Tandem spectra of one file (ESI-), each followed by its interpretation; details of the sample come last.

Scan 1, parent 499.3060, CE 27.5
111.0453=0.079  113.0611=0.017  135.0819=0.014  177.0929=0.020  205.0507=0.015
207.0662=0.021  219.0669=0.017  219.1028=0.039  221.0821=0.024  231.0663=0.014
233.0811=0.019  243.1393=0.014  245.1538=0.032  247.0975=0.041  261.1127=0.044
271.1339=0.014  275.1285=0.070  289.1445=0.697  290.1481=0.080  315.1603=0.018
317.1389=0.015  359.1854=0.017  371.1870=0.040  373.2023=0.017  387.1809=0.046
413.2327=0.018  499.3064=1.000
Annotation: C30H43O6-; most likely C30H44O6 as [M-H]-. No structure assigned.
Possible structures for C30H44O6 [M-H]- (probability): C=C(C)C1CCC(C)(O)C1CC1=C2OC(C(C)(C)O)CC2(CC=C(C)C)C(=O)C(C(=O)C(C)C)=C1O: 11% | CC(C)=CCC1(CC=C(C)C)C(=O)C(C(=O)C(C)C)=C(O)C(C2CC3(C(C)(C)O)CCC2(C)O3)=C1O: 7% | CC(C)=CCC1(CC=C(C)C)C(=O)C(C(=O)C(C)C)=C(O)C2(CC3C(CCC3(C)O)C(C)(O)C2)C1=O: 3% | something else: 79%
Peak formulas, by exact mass: 111.0453 C6H7O2- | 219.1028 C13H15O3- | 247.0975 C14H15O4- | 261.1127 C15H17O4- | 275.1285 C16H19O4- | 289.1445 C17H21O4- | 371.1870 C22H27O5- | 387.1809 C22H27O6- | 499.3064 C30H43O6- (precursor)

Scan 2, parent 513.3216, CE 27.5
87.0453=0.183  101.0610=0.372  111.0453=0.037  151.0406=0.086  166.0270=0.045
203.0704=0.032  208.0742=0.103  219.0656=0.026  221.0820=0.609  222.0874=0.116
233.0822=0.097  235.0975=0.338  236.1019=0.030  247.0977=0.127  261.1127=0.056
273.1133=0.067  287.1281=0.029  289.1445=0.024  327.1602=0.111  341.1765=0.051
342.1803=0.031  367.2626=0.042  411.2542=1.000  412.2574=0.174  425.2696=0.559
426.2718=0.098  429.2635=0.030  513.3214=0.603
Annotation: C31H45O6-; most likely C31H46O6 as [M-H]-. No structure assigned. Likely class: Prenol lipids.
Peak formulas, by exact mass: 87.0453 C4H7O2- | 101.0610 C5H9O2- | 151.0406 C8H7O3- | 208.0742 C11H12O4-• | 221.0820 C12H13O4- | 233.0822 C13H13O4- | 235.0975 C13H15O4- | 247.0977 C14H15O4- | 261.1127 C15H17O4- | 273.1133 C16H17O4- | 327.1602 C20H23O4- | 341.1765 C21H25O4- | 411.2542 C26H35O4- | 425.2696 C27H37O4- | 513.3214 C31H45O6- (precursor)

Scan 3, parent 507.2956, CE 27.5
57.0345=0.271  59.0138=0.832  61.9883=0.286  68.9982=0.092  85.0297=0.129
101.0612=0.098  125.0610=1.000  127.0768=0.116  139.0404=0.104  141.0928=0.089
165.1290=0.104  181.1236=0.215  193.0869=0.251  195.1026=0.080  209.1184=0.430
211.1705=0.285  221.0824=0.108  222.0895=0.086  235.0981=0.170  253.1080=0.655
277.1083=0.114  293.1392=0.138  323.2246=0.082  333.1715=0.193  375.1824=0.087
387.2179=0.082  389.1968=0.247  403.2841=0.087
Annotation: Formula only (level 4): ion C28H43O8-; adduct uncertain.
Peak formulas, by exact mass: 57.0345 C3H5O- | 59.0138 C2H3O2- | 68.9982 C3HO2- | 85.0297 C4H5O2- | 101.0612 C5H9O2- | 125.0610 C7H9O2- | 127.0768 C7H11O2- | 139.0404 C7H7O3- | 141.0928 C8H13O2- | 165.1290 C11H17O- | 181.1236 C11H17O2- | 193.0869 C11H13O3- | 195.1026 C11H15O3- | 209.1184 C12H17O3- | 211.1705 C13H23O2- | 221.0824 C12H13O4- | 235.0981 C13H15O4- | 253.1080 C13H17O5- | 277.1083 C15H17O5- | 293.1392 C16H21O5- | 333.1715 C19H25O5- | 375.1824 C21H27O6- | 387.2179 C23H31O5- | 389.1968 C22H29O6-

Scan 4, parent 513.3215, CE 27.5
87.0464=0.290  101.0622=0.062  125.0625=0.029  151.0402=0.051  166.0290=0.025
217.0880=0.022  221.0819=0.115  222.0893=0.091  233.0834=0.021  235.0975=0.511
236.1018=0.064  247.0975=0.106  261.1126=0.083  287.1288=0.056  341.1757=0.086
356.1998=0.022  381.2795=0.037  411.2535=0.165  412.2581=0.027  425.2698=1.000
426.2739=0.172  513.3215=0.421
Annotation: Composition C31H45O6-; not identified further. Likely class: Prenol lipids.
Peak formulas, by exact mass: 151.0402 C8H7O3- | 221.0819 C12H13O4- | 235.0975 C13H15O4- | 247.0975 C14H15O4- | 261.1126 C15H17O4- | 287.1288 C17H19O4- | 341.1757 C21H25O4- | 411.2535 C26H35O4- | 425.2698 C27H37O4- | 513.3215 C31H45O6- (precursor)

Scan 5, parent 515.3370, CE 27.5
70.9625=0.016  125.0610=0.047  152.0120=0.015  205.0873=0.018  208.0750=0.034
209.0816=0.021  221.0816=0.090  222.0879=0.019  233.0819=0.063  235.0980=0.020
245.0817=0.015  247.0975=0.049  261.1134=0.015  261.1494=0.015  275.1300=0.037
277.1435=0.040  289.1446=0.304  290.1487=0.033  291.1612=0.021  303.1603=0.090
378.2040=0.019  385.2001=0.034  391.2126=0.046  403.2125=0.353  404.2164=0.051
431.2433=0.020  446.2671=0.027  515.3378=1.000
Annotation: C31H47O6-; most likely C31H48O6 as [M-H]-. No structure assigned.
Peak formulas, by exact mass: 125.0610 C7H9O2- | 205.0873 C12H13O3- | 209.0816 C11H13O4- | 221.0816 C12H13O4- | 233.0819 C13H13O4- | 235.0980 C13H15O4- | 245.0817 C14H13O4- | 247.0975 C14H15O4- | 261.1134 C15H17O4- | 261.1494 C16H21O3- | 275.1300 C16H19O4- | 289.1446 C17H21O4- | 291.1612 C17H23O4- | 303.1603 C18H23O4- | 391.2126 C22H31O6- | 403.2125 C23H31O6- | 431.2433 C25H35O6- | 515.3378 C31H47O6- (precursor)

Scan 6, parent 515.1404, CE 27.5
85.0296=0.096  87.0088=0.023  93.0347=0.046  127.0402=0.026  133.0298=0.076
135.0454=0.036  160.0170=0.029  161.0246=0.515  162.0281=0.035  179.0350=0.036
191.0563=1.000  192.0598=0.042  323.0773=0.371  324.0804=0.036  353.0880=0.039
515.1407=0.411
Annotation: Composition C22H27O14-; not identified further.
Peak formulas, by exact mass: 85.0296 C4H5O2- | 93.0347 C6H5O- | 133.0298 C8H5O2- | 161.0246 C9H5O3- | 191.0563 C7H11O6- | 323.0773 C15H15O8- | 515.1407 C22H27O14- (precursor)

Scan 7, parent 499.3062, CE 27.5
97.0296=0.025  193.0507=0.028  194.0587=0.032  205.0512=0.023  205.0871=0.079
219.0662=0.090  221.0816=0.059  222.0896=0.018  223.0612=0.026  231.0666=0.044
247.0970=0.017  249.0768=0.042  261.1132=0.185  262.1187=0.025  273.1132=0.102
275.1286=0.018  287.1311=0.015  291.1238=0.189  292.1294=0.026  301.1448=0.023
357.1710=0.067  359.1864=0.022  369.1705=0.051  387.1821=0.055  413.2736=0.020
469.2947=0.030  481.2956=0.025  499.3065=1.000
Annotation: C30H43O6-; most likely C30H44O6 as [M-H]-. No structure assigned.
Peak formulas, by exact mass: 97.0296 C5H5O2- | 193.0507 C10H9O4- | 194.0587 C10H10O4-• | 205.0512 C11H9O4- | 205.0871 C12H13O3- | 219.0662 C12H11O4- | 221.0816 C12H13O4- | 223.0612 C11H11O5- | 231.0666 C13H11O4- | 247.0970 C14H15O4- | 249.0768 C13H13O5- | 261.1132 C15H17O4- | 273.1132 C16H17O4- | 275.1286 C16H19O4- | 291.1238 C16H19O5- | 301.1448 C18H21O4- | 357.1710 C21H25O5- | 359.1864 C21H27O5- | 369.1705 C22H25O5- | 387.1821 C22H27O6- | 469.2947 C29H41O5- | 481.2956 C30H41O5- | 499.3065 C30H43O6- (precursor)

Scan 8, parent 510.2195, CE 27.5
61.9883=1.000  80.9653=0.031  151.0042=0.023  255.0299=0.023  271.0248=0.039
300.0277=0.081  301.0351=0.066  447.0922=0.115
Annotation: No annotation.

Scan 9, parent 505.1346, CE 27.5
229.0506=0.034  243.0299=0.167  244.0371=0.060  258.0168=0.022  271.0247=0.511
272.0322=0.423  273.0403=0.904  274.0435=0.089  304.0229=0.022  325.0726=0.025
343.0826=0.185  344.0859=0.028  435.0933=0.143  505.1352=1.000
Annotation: C24H25O12-; most likely C24H26O12 as [M-H]-. No structure assigned. Likely class: Benzopyrans.
Peak formulas, by exact mass: 243.0299 C13H7O5- | 272.0322 C14H8O6-• | 273.0403 C14H9O6- | 343.0826 C18H15O7- | 435.0933 C20H19O11- | 505.1352 C24H25O12- (precursor)

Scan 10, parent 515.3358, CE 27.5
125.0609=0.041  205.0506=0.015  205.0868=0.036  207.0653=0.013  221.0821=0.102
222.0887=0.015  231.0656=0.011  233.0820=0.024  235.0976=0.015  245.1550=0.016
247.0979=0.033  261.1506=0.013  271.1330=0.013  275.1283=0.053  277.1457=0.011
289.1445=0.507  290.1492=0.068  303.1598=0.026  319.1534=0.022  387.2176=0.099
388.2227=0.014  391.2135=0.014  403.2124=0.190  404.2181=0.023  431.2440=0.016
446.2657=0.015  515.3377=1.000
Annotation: C31H47O6-; most likely C31H48O6 as [M-H]-. No structure assigned.
Peak formulas, by exact mass: 125.0609 C7H9O2- | 205.0868 C12H13O3- | 221.0821 C12H13O4- | 233.0820 C13H13O4- | 247.0979 C14H15O4- | 275.1283 C16H19O4- | 289.1445 C17H21O4- | 303.1598 C18H23O4- | 387.2176 C23H31O5- | 403.2124 C23H31O6- | 515.3377 C31H47O6- (precursor)

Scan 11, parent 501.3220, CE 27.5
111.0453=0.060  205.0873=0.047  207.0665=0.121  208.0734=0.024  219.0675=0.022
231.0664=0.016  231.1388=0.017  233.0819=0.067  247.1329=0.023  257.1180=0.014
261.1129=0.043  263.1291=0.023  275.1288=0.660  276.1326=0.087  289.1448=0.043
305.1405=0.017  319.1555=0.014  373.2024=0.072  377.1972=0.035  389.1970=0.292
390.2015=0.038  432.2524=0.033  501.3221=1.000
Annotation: C30H45O6-; most likely C30H46O6 as [M-H]-. No structure assigned.
Peak formulas, by exact mass: 111.0453 C6H7O2- | 205.0873 C12H13O3- | 207.0665 C11H11O4- | 233.0819 C13H13O4- | 261.1129 C15H17O4- | 275.1288 C16H19O4- | 289.1448 C17H21O4- | 373.2024 C22H29O5- | 377.1972 C21H29O6- | 389.1970 C22H29O6- | 501.3221 C30H45O6- (precursor)

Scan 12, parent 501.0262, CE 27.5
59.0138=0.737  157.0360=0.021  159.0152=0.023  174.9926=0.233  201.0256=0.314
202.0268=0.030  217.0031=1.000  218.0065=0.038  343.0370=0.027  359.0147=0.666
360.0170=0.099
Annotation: No confident match or formula.

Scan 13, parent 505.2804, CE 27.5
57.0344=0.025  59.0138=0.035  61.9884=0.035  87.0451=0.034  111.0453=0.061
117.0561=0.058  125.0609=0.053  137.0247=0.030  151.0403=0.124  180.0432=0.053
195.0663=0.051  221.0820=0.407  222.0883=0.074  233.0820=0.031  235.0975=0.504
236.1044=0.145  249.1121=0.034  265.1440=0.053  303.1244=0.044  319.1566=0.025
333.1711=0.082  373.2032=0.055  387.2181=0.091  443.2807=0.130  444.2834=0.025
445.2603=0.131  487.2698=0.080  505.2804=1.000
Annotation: Composition C28H41O8-; not identified further.
Peak formulas, by exact mass: 57.0344 C3H5O- | 59.0138 C2H3O2- | 87.0451 C4H7O2- | 111.0453 C6H7O2- | 117.0561 C5H9O3- | 125.0609 C7H9O2- | 137.0247 C7H5O3- | 151.0403 C8H7O3- | 180.0432 C9H8O4-• | 195.0663 C10H11O4- | 221.0820 C12H13O4- | 233.0820 C13H13O4- | 235.0975 C13H15O4- | 265.1440 C15H21O4- | 303.1244 C17H19O5- | 319.1566 C18H23O5- | 333.1711 C19H25O5- | 373.2032 C22H29O5- | 387.2181 C23H31O5- | 443.2807 C27H39O5- | 445.2603 C26H37O6- | 487.2698 C28H39O7- | 505.2804 C28H41O8- (precursor)

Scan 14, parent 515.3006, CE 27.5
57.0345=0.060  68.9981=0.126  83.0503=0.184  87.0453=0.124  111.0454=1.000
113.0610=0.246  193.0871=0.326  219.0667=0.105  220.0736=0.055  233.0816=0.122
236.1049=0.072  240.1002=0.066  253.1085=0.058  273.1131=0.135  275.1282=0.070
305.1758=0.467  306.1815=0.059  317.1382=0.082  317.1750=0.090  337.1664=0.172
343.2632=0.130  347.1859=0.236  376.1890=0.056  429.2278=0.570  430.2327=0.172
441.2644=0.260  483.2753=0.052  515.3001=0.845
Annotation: Composition C30H43O7-; not identified further.
Peak formulas, by exact mass: 57.0345 C3H5O- | 68.9981 C3HO2- | 83.0503 C5H7O- | 87.0453 C4H7O2- | 111.0454 C6H7O2- | 113.0610 C6H9O2- | 193.0871 C11H13O3- | 219.0667 C12H11O4- | 233.0816 C13H13O4- | 253.1085 C13H17O5- | 273.1131 C16H17O4- | 275.1282 C16H19O4- | 305.1758 C18H25O4- | 317.1750 C19H25O4- | 337.1664 C18H25O6- | 343.2632 C23H35O2- | 347.1859 C20H27O5- | 429.2278 C25H33O6- | 441.2644 C27H37O5- | 483.2753 C29H39O6- | 515.3001 C30H43O7- (precursor)

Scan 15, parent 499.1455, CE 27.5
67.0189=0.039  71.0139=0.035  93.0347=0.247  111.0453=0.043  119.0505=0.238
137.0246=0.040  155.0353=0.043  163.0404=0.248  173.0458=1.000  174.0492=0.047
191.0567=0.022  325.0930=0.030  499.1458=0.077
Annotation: C22H27O13-; most likely C22H28O13 as [M-H]-. No structure assigned. Likely class: Organooxygen compounds.
Peak formulas, by exact mass: 93.0347 C6H5O- | 111.0453 C6H7O2- | 119.0505 C8H7O- | 137.0246 C7H5O3- | 155.0353 C7H7O4- | 163.0404 C9H7O3- | 173.0458 C7H9O5- | 499.1458 C22H27O13- (precursor)

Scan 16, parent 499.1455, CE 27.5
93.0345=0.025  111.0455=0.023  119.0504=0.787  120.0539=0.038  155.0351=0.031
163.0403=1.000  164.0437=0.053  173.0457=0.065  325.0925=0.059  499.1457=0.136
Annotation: C22H27O13-; most likely C22H28O13 as [M-H]-. No structure assigned.
Peak formulas, by exact mass: 119.0504 C8H7O- | 163.0403 C9H7O3- | 173.0457 C7H9O5- | 325.0925 C15H17O8- | 499.1457 C22H27O13- (precursor)

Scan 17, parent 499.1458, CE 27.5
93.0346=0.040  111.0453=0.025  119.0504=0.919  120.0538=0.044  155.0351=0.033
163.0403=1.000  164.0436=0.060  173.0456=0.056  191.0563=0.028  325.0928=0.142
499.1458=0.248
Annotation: C22H27O13-; most likely C22H28O13 as [M-H]-. No structure assigned.
Peak formulas, by exact mass: 93.0346 C6H5O- | 119.0504 C8H7O- | 163.0403 C9H7O3- | 173.0456 C7H9O5- | 325.0928 C15H17O8- | 499.1458 C22H27O13- (precursor)

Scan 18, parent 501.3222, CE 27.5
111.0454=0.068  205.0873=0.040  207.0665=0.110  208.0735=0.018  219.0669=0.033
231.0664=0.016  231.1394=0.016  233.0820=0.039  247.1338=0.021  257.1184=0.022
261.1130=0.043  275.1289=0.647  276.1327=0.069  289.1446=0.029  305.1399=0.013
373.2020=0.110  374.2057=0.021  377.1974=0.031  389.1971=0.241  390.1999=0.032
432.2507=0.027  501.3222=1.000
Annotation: C30H45O6-; most likely C30H46O6 as [M-H]-. No structure assigned.
Peak formulas, by exact mass: 111.0454 C6H7O2- | 205.0873 C12H13O3- | 207.0665 C11H11O4- | 219.0669 C12H11O4- | 233.0820 C13H13O4- | 261.1130 C15H17O4- | 275.1289 C16H19O4- | 289.1446 C17H21O4- | 373.2020 C22H29O5- | 377.1974 C21H29O6- | 389.1971 C22H29O6- | 501.3222 C30H45O6- (precursor)

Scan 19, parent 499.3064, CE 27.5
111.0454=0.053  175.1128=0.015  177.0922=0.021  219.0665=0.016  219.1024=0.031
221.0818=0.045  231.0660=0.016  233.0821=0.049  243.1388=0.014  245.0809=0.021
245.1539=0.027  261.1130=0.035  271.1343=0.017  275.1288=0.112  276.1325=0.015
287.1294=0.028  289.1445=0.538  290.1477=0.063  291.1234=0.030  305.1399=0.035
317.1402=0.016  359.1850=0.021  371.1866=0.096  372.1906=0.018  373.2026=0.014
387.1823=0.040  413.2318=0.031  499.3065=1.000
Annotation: C30H43O6-; most likely C30H44O6 as [M-H]-. No structure assigned.
Possible structures for C30H44O6 [M-H]- (probability): C=C(C)C1CCC(C)(O)C1CC1=C2OC(C(C)(C)O)CC2(CC=C(C)C)C(=O)C(C(=O)C(C)C)=C1O: 11% | CC(C)=CCC1(CC=C(C)C)C(=O)C(C(=O)C(C)C)=C(O)C(C2CC3(C(C)(C)O)CCC2(C)O3)=C1O: 7% | CC(C)=CCC1(CC=C(C)C)C(=O)C(C(=O)C(C)C)=C(O)C2(CC3C(CCC3(C)O)C(C)(O)C2)C1=O: 3% | something else: 79%
Peak formulas, by exact mass: 111.0454 C6H7O2- | 219.1024 C13H15O3- | 221.0818 C12H13O4- | 233.0821 C13H13O4- | 261.1130 C15H17O4- | 275.1288 C16H19O4- | 287.1294 C17H19O4- | 289.1445 C17H21O4- | 291.1234 C16H19O5- | 305.1399 C17H21O5- | 371.1866 C22H27O5- | 387.1823 C22H27O6- | 499.3065 C30H43O6- (precursor)

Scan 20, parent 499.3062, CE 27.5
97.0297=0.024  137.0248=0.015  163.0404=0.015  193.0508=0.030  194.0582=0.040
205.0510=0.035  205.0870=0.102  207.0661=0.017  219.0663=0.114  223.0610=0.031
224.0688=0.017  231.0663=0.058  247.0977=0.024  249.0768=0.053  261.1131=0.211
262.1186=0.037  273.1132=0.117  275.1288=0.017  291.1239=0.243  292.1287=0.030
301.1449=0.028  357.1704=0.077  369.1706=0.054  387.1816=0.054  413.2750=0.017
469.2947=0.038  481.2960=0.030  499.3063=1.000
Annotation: C30H43O6-; most likely C30H44O6 as [M-H]-. No structure assigned.
Peak formulas, by exact mass: 97.0297 C5H5O2- | 137.0248 C7H5O3- | 163.0404 C9H7O3- | 193.0508 C10H9O4- | 194.0582 C10H10O4-• | 205.0510 C11H9O4- | 205.0870 C12H13O3- | 207.0661 C11H11O4- | 219.0663 C12H11O4- | 223.0610 C11H11O5- | 231.0663 C13H11O4- | 247.0977 C14H15O4- | 249.0768 C13H13O5- | 261.1131 C15H17O4- | 273.1132 C16H17O4- | 275.1288 C16H19O4- | 291.1239 C16H19O5- | 301.1449 C18H21O4- | 357.1704 C21H25O5- | 369.1706 C22H25O5- | 387.1816 C22H27O6- | 469.2947 C29H41O5- | 481.2960 C30H41O5- | 499.3063 C30H43O6- (precursor)

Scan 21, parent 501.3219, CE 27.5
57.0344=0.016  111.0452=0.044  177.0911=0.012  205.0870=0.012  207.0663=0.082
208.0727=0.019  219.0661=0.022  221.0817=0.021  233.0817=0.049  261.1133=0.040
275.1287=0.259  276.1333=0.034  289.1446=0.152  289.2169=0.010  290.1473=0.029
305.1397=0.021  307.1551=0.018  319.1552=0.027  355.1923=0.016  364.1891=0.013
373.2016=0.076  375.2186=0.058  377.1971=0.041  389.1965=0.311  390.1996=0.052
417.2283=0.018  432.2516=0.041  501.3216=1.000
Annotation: C30H45O6-; most likely C30H46O6 as [M-H]-. No structure assigned.
Peak formulas, by exact mass: 57.0344 C3H5O- | 111.0452 C6H7O2- | 207.0663 C11H11O4- | 219.0661 C12H11O4- | 221.0817 C12H13O4- | 233.0817 C13H13O4- | 261.1133 C15H17O4- | 275.1287 C16H19O4- | 289.1446 C17H21O4- | 305.1397 C17H21O5- | 307.1551 C17H23O5- | 319.1552 C18H23O5- | 355.1923 C22H27O4- | 373.2016 C22H29O5- | 375.2186 C22H31O5- | 377.1971 C21H29O6- | 389.1965 C22H29O6- | 417.2283 C24H33O6- | 432.2516 C25H36O6-• | 501.3216 C30H45O6- (precursor)

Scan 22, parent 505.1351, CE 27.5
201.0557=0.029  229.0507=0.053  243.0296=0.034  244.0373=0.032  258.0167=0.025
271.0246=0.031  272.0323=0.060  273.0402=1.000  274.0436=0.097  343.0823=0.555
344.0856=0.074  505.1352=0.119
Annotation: C24H25O12-; most likely C24H26O12 as [M-H]-. No structure assigned. Likely class: Benzopyrans.
Peak formulas, by exact mass: 229.0507 C13H9O4- | 273.0402 C14H9O6- | 343.0823 C18H15O7- | 505.1352 C24H25O12- (precursor)

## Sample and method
Study organism: Hypericum longistylum
Mass spectrometer: Q Exactive
Project: Reference metabolome of Hypericum longistylum, several tissues, redundant spectra removed
